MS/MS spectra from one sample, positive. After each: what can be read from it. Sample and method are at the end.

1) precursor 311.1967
strong (>30%): 311.196 [C16H27N2O4+ (precursor)]
medium (5-30%): 211.144 [C11H19N2O2+]
weak (<5%): 84.080 [C5H10N+] 101.059 [C5H9O2+] 107.049 [C7H7O+] 197.784 207.113 [C11H15N2O2+] 223.980 251.067 273.024 293.185 [C16H25N2O3+ (loss of H2O)]
Interpretation: Composition C16H27N2O4+; not identified further. Observed at 147 s.

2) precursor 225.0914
strong (>30%): 225.091 [C15H13O2+ (precursor)]
medium (5-30%): 83.049 [C5H7O+] 101.060 103.054 [C8H7+] 104.062 [C8H8+•] 126.055 131.049 [C9H7O+ (loss of C6H6O)] 165.055 179.086 [C14H11+ (loss of CH2O2)] 182.073 [C13H10O+•]
weak (<5%): 50.027 91.054 [C7H7+] 125.931
Interpretation: Composition C15H13O2+; not identified further. Observed at 150 s.

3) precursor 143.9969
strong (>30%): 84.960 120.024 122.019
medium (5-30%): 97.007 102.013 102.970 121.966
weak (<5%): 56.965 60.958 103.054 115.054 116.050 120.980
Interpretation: Unassigned. Observed at 185 s.

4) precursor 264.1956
strong (>30%): 164.143 [C11H18N+] 264.195 [C16H26NO2+ (precursor)]
medium (5-30%): 55.055 [C4H7+] 101.060 [C5H9O2+] 247.076
weak (<5%): 83.049 [C5H7O+] 107.049 [C7H7O+] 119.086 [C9H11+] 136.033
Interpretation: Composition C16H26NO2+; not identified further. Observed at 191 s.

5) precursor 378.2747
strong (>30%): 86.096 [C5H12N+] 98.096 [C6H12N+] 116.107 [C6H14NO+] 133.133 [C6H17N2O+] 378.275 [C21H36N3O3+ (precursor)]
medium (5-30%): 115.123 [C6H15N2+] 218.154 [C14H20NO+] 360.265 [C21H34N3O2+ (loss of H2O)]
weak (<5%): 117.110 246.149 [C15H20NO2+] 246.217
Interpretation: Likely formula C21H35N3O3 ([M+H]+, ion C21H36N3O3+). Observed at 205 s.

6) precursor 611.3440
strong (>30%): 343.166 [C19H23N2O4+] 344.173 [C19H24N2O4+•] 468.249 [C26H34N3O5+] 593.332 [C33H45N4O6+ (loss of H2O)]
medium (5-30%): 126.091 [C7H12NO+] 179.094 [C8H11N4O+] 180.221 301.153 345.175 469.256
Interpretation: Likely formula C33H46N4O7 ([M+H]+, ion C33H47N4O7+). Observed at 222 s.

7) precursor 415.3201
strong (>30%): 397.309 [C27H41O2+ (loss of H2O)] 415.321 [C27H43O3+ (precursor)]
medium (5-30%): 67.055 [C5H7+] 81.070 [C6H9+] 95.085 [C7H11+] 107.086 [C8H11+] 109.101 [C8H13+] 119.086 [C9H11+] 145.100 [C11H13+] 147.117 [C11H15+] 157.101 [C12H13+] 159.117 [C12H15+] 171.117 [C13H15+] 253.195 [C19H25+] 271.205 379.300 [C27H39O+ (loss of 2 H2O)]
weak (<5%): 83.085 [C6H11+] 93.070 [C7H9+] 97.101 [C7H13+] 105.070 [C8H9+] 121.101 [C9H13+] 131.086 [C10H11+] 133.101 [C10H13+] 135.116 [C10H15+] 143.086 [C11H11+] 149.133 [C11H17+] 173.133 [C13H17+] 185.133 [C14H17+] 187.149 [C14H19+] 199.148 [C15H19+] 213.164 [C16H21+] 254.201 398.316
Interpretation: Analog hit: cholestan-6-oxo-3,5-diol (LMST01010126) | CC(C)CCCC(C)C1CCC2C3CC(=O)C4(O)CC(O)CCC4(C)C3CCC12C | [M+H-H2O]+ | delta +13.9793 | +O -H2. (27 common, 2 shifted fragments) Ion formula C27H43O3+. The scaffold is a hypothesis. Observed at 240 s.

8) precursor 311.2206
strong (>30%): 81.070 [C6H9+] 93.070 [C7H9+] 95.085 [C7H11+] 107.085 [C8H11+] 109.101 [C8H13+] 121.101 [C9H13+] 251.180 275.200 [C18H27O2+ (loss of 2 H2O)] 293.211 [C18H29O3+ (loss of H2O)]
medium (5-30%): 67.055 [C5H7+] 102.952 133.101 [C10H13+] 207.116
Interpretation: Tentative composition C18H31O4+. Observed at 257 s.

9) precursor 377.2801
strong (>30%): 72.081 [C4H10N+] 342.243 [C22H32NO2+ (loss of H2O + NH3)] 359.269 [C22H35N2O2+ (loss of H2O)] 377.280 [C22H37N2O3+ (precursor)]
medium (5-30%): 67.055 [C5H7+] 70.065 [C4H8N+] 79.054 [C6H7+] 81.070 [C6H9+] 93.070 [C7H9+] 95.085 [C7H11+] 105.070 [C8H9+] 107.085 [C8H11+] 109.101 [C8H13+] 121.101 [C9H13+] 125.995 144.979 147.081 [C10H11O+] 151.076 [C9H11O2+] 157.101 [C12H13+] 163.075 [C10H11O2+] 173.097 [C12H13O+] 188.105 201.091 [C13H13O2+] 203.105 215.107 225.163 243.173 [C17H23O+] 253.160 253.190 [C14H25N2O2+] 271.170 360.273
weak (<5%): 75.983
Interpretation: Likely formula C22H36N2O3 ([M+H]+, ion C22H37N2O3+). Observed at 260 s.

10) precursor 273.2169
strong (>30%): 88.039 [C3H6NO2+] 105.066 [C3H9N2O2+] 256.190 [C14H26NO3+ (loss of NH3)]
medium (5-30%): 59.061 [C2H7N2+] 81.070 [C6H9+] 95.085 [C7H11+] 109.101 [C8H13+] 210.185 227.212 255.208 257.194 273.217 [C14H29N2O3+ (precursor)]
weak (<5%): 69.070 [C5H9+] 83.086 [C6H11+] 151.148 [C11H19+]
Interpretation: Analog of Ser-C11:0 (CCCCCCCCCCC(=O)NC(CO)C(=O)O); mass difference -0.9840, +HN -O. (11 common, 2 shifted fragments) Ion C14H29N2O3+, neutral C14H28N2O3. Treat the relationship as a lead only. Observed at 261 s.

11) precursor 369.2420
strong (>30%): 351.232 [C24H31O2+ (loss of H2O)] 369.242 [C24H33O3+ (precursor)]
medium (5-30%): 95.086 [C7H11+] 105.070 [C8H9+] 131.085 [C10H11+] 133.101 [C10H13+] 143.086 [C11H11+] 145.101 [C11H13+] 147.117 [C11H15+] 157.101 [C12H13+] 159.117 [C12H15+] 173.096 [C12H13O+] 175.112 [C12H15O+] 185.132 [C14H17+] 187.112 209.133 [C16H17+] 333.221 [C24H29O+ (loss of 2 H2O)] 352.237
weak (<5%): 74.071 81.070 98.996 99.044 107.085 [C8H11+] 109.101 [C8H13+] 119.086 [C9H11+] 155.085 [C12H11+] 161.095 169.100 [C13H13+] 171.117 [C13H15+] 187.148 [C14H19+] 189.127 [C13H17O+] 195.117 [C15H15+] 197.132 211.148 [C16H19+] 225.128 [C16H17O+] 229.157
Interpretation: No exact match. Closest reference: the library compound, CC(CCC(=O)O)C1CCC2C3C(O)CC4CC(=O)CCC4(C)C3CCC12C ([M+H-H2O]+ 373.2737), shifted by -4.0313 (-H4). 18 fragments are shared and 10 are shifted. That gives C24H33O3+. The link is tentative. Observed at 289 s.

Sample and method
Species: Rattus
Acquired on: Q Exactive
Preparation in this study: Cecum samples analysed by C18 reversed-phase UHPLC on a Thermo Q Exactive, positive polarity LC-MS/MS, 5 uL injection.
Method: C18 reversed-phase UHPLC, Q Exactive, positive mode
Material: cecum
Study: SEED - Rat Cecum
